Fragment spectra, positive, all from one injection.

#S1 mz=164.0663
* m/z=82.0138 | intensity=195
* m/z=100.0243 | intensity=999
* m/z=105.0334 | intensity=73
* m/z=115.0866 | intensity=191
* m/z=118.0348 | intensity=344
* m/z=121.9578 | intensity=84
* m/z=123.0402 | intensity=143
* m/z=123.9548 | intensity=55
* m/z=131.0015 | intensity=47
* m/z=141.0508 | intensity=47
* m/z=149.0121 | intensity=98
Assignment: No confident match or formula. Elutes at 4.4 min.

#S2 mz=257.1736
* m/z=81.0699 | intensity=246 | id=C6H9+
* m/z=83.0854 | intensity=110 | id=C6H11+
* m/z=93.0699 | intensity=131 | id=C7H9+
* m/z=95.0855 | intensity=251 | id=C7H11+
* m/z=97.0647 | intensity=201 | id=C6H9O+
* m/z=97.1011 | intensity=121 | id=C7H13+
* m/z=105.0699 | intensity=128 | id=C8H9+
* m/z=107.0853 | intensity=133 | id=C8H11+
* m/z=109.0648 | intensity=144 | id=C7H9O+
* m/z=113.0596 | intensity=147
* m/z=119.0854 | intensity=185 | id=C9H11+
* m/z=123.0803 | intensity=203 | id=C8H11O+
* m/z=125.0596 | intensity=116
* m/z=127.1117 | intensity=113
* m/z=130.0498 | intensity=137
* m/z=131.0853 | intensity=119 | id=C10H11+
* m/z=133.1011 | intensity=146 | id=C10H13+
* m/z=137.0961 | intensity=148 | id=C9H13O+
* m/z=143.0856 | intensity=109 | id=C11H11+
* m/z=161.1324 | intensity=272 | id=C12H17+
* m/z=175.1480 | intensity=627 | id=C13H19+
* m/z=185.1324 | intensity=767 | id=C14H17+
* m/z=193.1586 | intensity=845 | id=C13H21O+
* m/z=203.1429 | intensity=432 | id=C14H19O+
* m/z=221.1534 | intensity=999 | id=C14H21O2+
* m/z=228.1019 | intensity=150
* m/z=239.1616 | intensity=139
* m/z=257.1727 | intensity=596 | id=C14H25O4+ precursor
Assignment: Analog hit: Dodecanedioic acid | O=C(O)CCCCCCCCCCC(=O)O | [M+H]+ | delta +26.0157 | +C2H2. That gives C14H24O4 ([M+H]+). The link is tentative. Elutes at 4.4 min.

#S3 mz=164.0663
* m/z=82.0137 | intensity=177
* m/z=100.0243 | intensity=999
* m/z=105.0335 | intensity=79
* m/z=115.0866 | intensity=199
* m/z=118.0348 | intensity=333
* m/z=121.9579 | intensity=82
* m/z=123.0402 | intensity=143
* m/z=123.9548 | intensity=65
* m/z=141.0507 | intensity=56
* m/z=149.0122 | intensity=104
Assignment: Not annotated. Elutes at 4.5 min.

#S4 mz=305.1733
* m/z=69.0700 | intensity=53 | id=C5H9+
* m/z=71.0492 | intensity=102 | id=C4H7O+
* m/z=81.0698 | intensity=46 | id=C6H9+
* m/z=95.0854 | intensity=56 | id=C7H11+
* m/z=107.0855 | intensity=42 | id=C8H11+
* m/z=109.1011 | intensity=64 | id=C8H13+
* m/z=121.0647 | intensity=55 | id=C8H9O+
* m/z=121.1011 | intensity=58 | id=C9H13+
* m/z=161.0960 | intensity=340 | id=C11H13O+
* m/z=165.0547 | intensity=210 | id=C9H9O3+
* m/z=173.0962 | intensity=824 | id=C12H13O+
* m/z=175.1114 | intensity=58 | id=C12H15O+
* m/z=185.0963 | intensity=71 | id=C13H13O+
* m/z=187.1121 | intensity=57 | id=C13H15O+
* m/z=199.1115 | intensity=55 | id=C14H15O+
* m/z=213.1639 | intensity=46 | id=C16H21+
* m/z=219.1014 | intensity=211 | id=C13H15O3+
* m/z=241.0745 | intensity=120
* m/z=241.1584 | intensity=255 | id=C17H21O+
* m/z=259.0860 | intensity=80
* m/z=259.1691 | intensity=999 | id=C17H23O2+
* m/z=283.0521 | intensity=72
* m/z=287.1643 | intensity=89 | id=C18H23O3+
* m/z=305.1728 | intensity=88 | id=C18H25O4+ precursor
Assignment: Ion formula C18H25O4+; adduct and structure open. Elutes at 4.3 min.

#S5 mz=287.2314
* m/z=55.0546 | intensity=61 | id=C4H7+
* m/z=83.0854 | intensity=119 | id=C6H11+
* m/z=86.0964 | intensity=602 | id=C5H12N+
* m/z=100.1119 | intensity=68 | id=C6H14N+
* m/z=118.1226 | intensity=999 | id=C6H16NO+
* m/z=142.1225 | intensity=462 | id=C8H16NO+
* m/z=149.0120 | intensity=62
* m/z=204.9823 | intensity=84
* m/z=222.9935 | intensity=281
* m/z=269.2224 | intensity=335 | id=C15H29N2O2+
Assignment: Best ion formula, uncertain: C15H31N2O3+. Elutes at 4.5 min.

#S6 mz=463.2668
* m/z=95.0854 | intensity=287 | id=C7H11+
* m/z=109.1011 | intensity=137 | id=C8H13+
* m/z=121.1013 | intensity=144 | id=C9H13+
* m/z=133.1010 | intensity=156 | id=C10H13+
* m/z=136.0617 | intensity=424
* m/z=151.1117 | intensity=216 | id=C10H15O+
* m/z=152.0567 | intensity=152
* m/z=165.0912 | intensity=270 | id=C10H13O2+
* m/z=243.1382 | intensity=301 | id=C16H19O2+
* m/z=283.1698 | intensity=159 | id=C19H23O2+
* m/z=303.1586 | intensity=143 | id=C18H23O4+
* m/z=307.1688 | intensity=145
* m/z=307.2049 | intensity=169
* m/z=321.2201 | intensity=203 | id=C23H29O+
* m/z=325.2154 | intensity=399 | id=C22H29O2+
* m/z=339.2310 | intensity=273 | id=C23H31O2+
* m/z=349.2159 | intensity=401 | id=C24H29O2+
* m/z=357.2419 | intensity=163 | id=C23H33O3+
* m/z=363.2325 | intensity=152 | id=C25H31O2+
* m/z=367.2269 | intensity=486 | id=C24H31O3+
* m/z=381.2429 | intensity=256 | id=C25H33O3+
* m/z=385.2369 | intensity=999 | id=C24H33O4+
* m/z=391.2251 | intensity=154 | id=C26H31O3+
* m/z=399.2531 | intensity=161 | id=C25H35O4+
* m/z=403.2469 | intensity=334 | id=C24H35O5+
* m/z=409.2377 | intensity=328 | id=C26H33O4+
* m/z=427.2480 | intensity=349 | id=C26H35O5+
* m/z=445.2590 | intensity=253 | id=C26H37O6+
Assignment: Ion formula C26H39O7+; adduct and structure open. Elutes at 4.4 min.

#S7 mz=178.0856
* m/z=119.0491 | intensity=77 | id=C8H7O+
* m/z=125.0190 | intensity=148
* m/z=137.0190 | intensity=47
* m/z=137.0685 | intensity=155
* m/z=146.0600 | intensity=999 | id=C9H8NO+
* m/z=150.0913 | intensity=138 | id=C9H12NO+
* m/z=155.0294 | intensity=207
* m/z=163.0630 | intensity=44
* m/z=178.0862 | intensity=789 | id=C10H12NO2+ precursor
Assignment: Ion formula C10H12NO2+; adduct and structure open. Elutes at 4.2 min.
Candidates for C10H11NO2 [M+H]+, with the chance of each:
  3-(methoxymethyl)-1H-indol-5-ol, COCc1c[nH]c2ccc(O)cc12 0.28
  none of these 0.72

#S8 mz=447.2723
* m/z=83.0855 | intensity=354 | id=C6H11+
* m/z=97.1011 | intensity=345 | id=C7H13+
* m/z=99.0439 | intensity=458 | id=C5H7O2+
* m/z=107.0856 | intensity=394 | id=C8H11+
* m/z=133.1010 | intensity=554 | id=C10H13+
* m/z=136.0616 | intensity=472
* m/z=149.0961 | intensity=366 | id=C10H13O+
* m/z=161.0959 | intensity=351 | id=C11H13O+
* m/z=173.0961 | intensity=369 | id=C12H13O+
* m/z=173.1325 | intensity=364 | id=C13H17+
* m/z=187.1475 | intensity=371 | id=C14H19+
* m/z=191.1063 | intensity=387 | id=C12H15O2+
* m/z=233.1530 | intensity=411 | id=C15H21O2+
* m/z=235.1684 | intensity=378 | id=C15H23O2+
* m/z=241.1585 | intensity=379 | id=C17H21O+
* m/z=245.1534 | intensity=491 | id=C16H21O2+
* m/z=247.1689 | intensity=449 | id=C16H23O2+
* m/z=295.1698 | intensity=511
* m/z=309.1848 | intensity=808
* m/z=327.1949 | intensity=406 | id=C21H27O3+
* m/z=351.1942 | intensity=396 | id=C23H27O3+
* m/z=351.2317 | intensity=910 | id=C24H31O2+
* m/z=365.2474 | intensity=664 | id=C25H33O2+
* m/z=369.2426 | intensity=748 | id=C24H33O3+
* m/z=383.2572 | intensity=763 | id=C25H35O3+
* m/z=387.2531 | intensity=937 | id=C24H35O4+
* m/z=393.2416 | intensity=771 | id=C26H33O3+
* m/z=411.2523 | intensity=999 | id=C26H35O4+
Assignment: Ion formula C26H39O6+; adduct and structure open. Elutes at 4.3 min.

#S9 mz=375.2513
* m/z=95.0855 | intensity=321 | id=C7H11+
* m/z=109.1012 | intensity=224 | id=C8H13+
* m/z=119.0854 | intensity=186 | id=C9H11+
* m/z=121.1012 | intensity=201 | id=C9H13+
* m/z=123.1169 | intensity=157 | id=C9H15+
* m/z=133.1011 | intensity=166 | id=C10H13+
* m/z=135.1169 | intensity=255 | id=C10H15+
* m/z=137.0961 | intensity=180 | id=C9H13O+
* m/z=145.1012 | intensity=280 | id=C11H13+
* m/z=159.1170 | intensity=304 | id=C12H15+
* m/z=161.1325 | intensity=515 | id=C12H17+
* m/z=171.1168 | intensity=200 | id=C13H15+
* m/z=173.1325 | intensity=476 | id=C13H17+
* m/z=187.1481 | intensity=483 | id=C14H19+
* m/z=215.1434 | intensity=217 | id=C15H19O+
* m/z=227.1430 | intensity=436 | id=C16H19O+
* m/z=233.1535 | intensity=568 | id=C15H21O2+
* m/z=237.1637 | intensity=170
* m/z=241.1583 | intensity=385 | id=C17H21O+
* m/z=245.1537 | intensity=472 | id=C16H21O2+
* m/z=255.1739 | intensity=252 | id=C18H23O+
* m/z=259.1689 | intensity=297 | id=C17H23O2+
* m/z=273.1848 | intensity=229 | id=C18H25O2+
* m/z=297.2208 | intensity=489 | id=C21H29O+
* m/z=315.2314 | intensity=999 | id=C21H31O2+
* m/z=339.2313 | intensity=293 | id=C23H31O2+
* m/z=357.2415 | intensity=246 | id=C23H33O3+
* m/z=375.2524 | intensity=275 | id=C23H35O4+ precursor
Assignment: Ion formula C23H35O4+; adduct and structure open. Elutes at 4.4 min.

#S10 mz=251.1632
* m/z=67.0544 | intensity=245 | id=C5H7+
* m/z=79.0541 | intensity=169 | id=C6H7+
* m/z=81.0699 | intensity=295 | id=C6H9+
* m/z=83.0491 | intensity=212 | id=C5H7O+
* m/z=83.0855 | intensity=178 | id=C6H11+
* m/z=91.0542 | intensity=173 | id=C7H7+
* m/z=93.0698 | intensity=202 | id=C7H9+
* m/z=95.0491 | intensity=135 | id=C6H7O+
* m/z=95.0855 | intensity=228 | id=C7H11+
* m/z=97.1012 | intensity=395 | id=C7H13+
* m/z=105.0698 | intensity=358 | id=C8H9+
* m/z=107.0491 | intensity=144 | id=C7H7O+
* m/z=107.0855 | intensity=234 | id=C8H11+
* m/z=109.1011 | intensity=181 | id=C8H13+
* m/z=117.0700 | intensity=182 | id=C9H9+
* m/z=119.0855 | intensity=143 | id=C9H11+
* m/z=121.0647 | intensity=130 | id=C8H9O+
* m/z=123.1166 | intensity=132 | id=C9H15+
* m/z=125.0961 | intensity=588 | id=C8H13O+
* m/z=131.0855 | intensity=345 | id=C10H11+
* m/z=135.0802 | intensity=154 | id=C9H11O+
* m/z=145.1010 | intensity=167 | id=C11H13+
* m/z=187.1479 | intensity=227 | id=C14H19+
* m/z=189.1121 | intensity=264
* m/z=197.1325 | intensity=130 | id=C15H17+
* m/z=215.1431 | intensity=191 | id=C15H19O+
* m/z=233.1534 | intensity=999 | id=C15H21O2+
* m/z=251.1622 | intensity=258 | id=C15H23O3+ precursor
Assignment: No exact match. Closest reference: FA 18:2;O3 ([M+H-2H2O]+ 293.2111), shifted by -42.0470 (-C3H6). Ion formula C15H23O3+. The link is tentative. Elutes at 4.3 min.

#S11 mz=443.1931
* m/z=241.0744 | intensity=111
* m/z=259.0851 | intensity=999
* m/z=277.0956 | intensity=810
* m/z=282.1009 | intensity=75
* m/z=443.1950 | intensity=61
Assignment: Not annotated. Elutes at 4.3 min.

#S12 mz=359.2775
* m/z=67.0545 | intensity=119 | id=C5H7+
* m/z=69.0699 | intensity=247 | id=C5H9+
* m/z=81.0699 | intensity=794 | id=C6H9+
* m/z=83.0854 | intensity=161 | id=C6H11+
* m/z=85.0647 | intensity=262 | id=C5H9O+
* m/z=93.0699 | intensity=312 | id=C7H9+
* m/z=95.0855 | intensity=787 | id=C7H11+
* m/z=97.1011 | intensity=502 | id=C7H13+
* m/z=107.0855 | intensity=458 | id=C8H11+
* m/z=109.1011 | intensity=427 | id=C8H13+
* m/z=111.0803 | intensity=287 | id=C7H11O+
* m/z=111.1167 | intensity=168
* m/z=119.0855 | intensity=124 | id=C9H11+
* m/z=121.1012 | intensity=410 | id=C9H13+
* m/z=123.1167 | intensity=993 | id=C9H15+
* m/z=125.0959 | intensity=273 | id=C8H13O+
* m/z=133.1012 | intensity=139
* m/z=135.1167 | intensity=343 | id=C10H15+
* m/z=137.1323 | intensity=410 | id=C10H17+
* m/z=139.1116 | intensity=442 | id=C9H15O+
* m/z=143.1066 | intensity=135
* m/z=147.1165 | intensity=156 | id=C11H15+
* m/z=149.1325 | intensity=999 | id=C11H17+
* m/z=153.1269 | intensity=159 | id=C10H17O+
* m/z=157.1221 | intensity=197
* m/z=163.1483 | intensity=211
* m/z=167.1073 | intensity=174
* m/z=305.2473 | intensity=271 | id=C20H33O2+
Assignment: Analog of FA 18:1;O2; mass difference +44.0262, +C2H4O. Formula C20H38O5, [M+H]+. The formula is firmer than the structure. Elutes at 4.5 min.

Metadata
Organism: Gorilla gorilla
MS platform: Q Exactive
Study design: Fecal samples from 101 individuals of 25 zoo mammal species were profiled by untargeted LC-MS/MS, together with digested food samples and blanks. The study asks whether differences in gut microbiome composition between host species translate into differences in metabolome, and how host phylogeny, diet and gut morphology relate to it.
Sample: material: feces; extract: 50% methanol; method: LC-MS/MS, Q Exactive, DDA
Data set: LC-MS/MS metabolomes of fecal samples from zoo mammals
Tags: Feces
